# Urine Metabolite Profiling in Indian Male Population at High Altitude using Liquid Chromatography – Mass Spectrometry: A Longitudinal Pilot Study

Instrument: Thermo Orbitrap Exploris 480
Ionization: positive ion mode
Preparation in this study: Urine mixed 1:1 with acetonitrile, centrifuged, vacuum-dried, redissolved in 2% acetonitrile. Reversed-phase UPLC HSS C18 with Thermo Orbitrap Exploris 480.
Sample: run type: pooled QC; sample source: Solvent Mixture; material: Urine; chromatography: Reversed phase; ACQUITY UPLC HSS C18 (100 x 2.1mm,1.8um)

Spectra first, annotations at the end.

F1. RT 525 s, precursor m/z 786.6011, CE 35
86.0965: 0.066 C5H12N+; 184.0734: 1.000 C5H15NO4P+; 185.0771: 0.034
F2. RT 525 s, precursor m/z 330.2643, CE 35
57.0700: 0.037 C4H9+; 73.0284: 0.660 C3H5O2+; 116.0706: 0.078 C5H10NO2+; 130.0863: 0.036 C6H12NO2+; 212.2374: 0.113 C14H30N+ loss of C4H6O4; 258.2429: 0.126 C15H32NO2+ loss of C3H4O2; 284.2587: 0.718 C17H34NO2+ loss of CH2O2; 284.2943: 0.042;
285.2620: 0.138; 330.2642: 1.000 C18H36NO4+ precursor
F3. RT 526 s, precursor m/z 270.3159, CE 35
57.0699: 0.671 C4H9+; 71.0856: 0.646 C5H11+ loss of C13H29N; 84.0444: 0.066; 85.1012: 0.345 C6H13+ loss of C12H27N; 97.1012: 0.096 C7H13+ loss of C11H27N; 125.0962: 0.077; 129.0657: 0.071; 130.0500: 0.328;
147.0764: 0.155; 270.3156: 1.000 C18H40N+ precursor

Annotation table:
F1 (786.6011): Ion formula C44H85NO8P+; adduct and structure open. (p = 1.00)
F2 (330.2643): Ion formula C18H36NO4+; adduct and structure open.
F3 (270.3159): Ion formula C18H40N+; adduct and structure open. (p = 0.96)
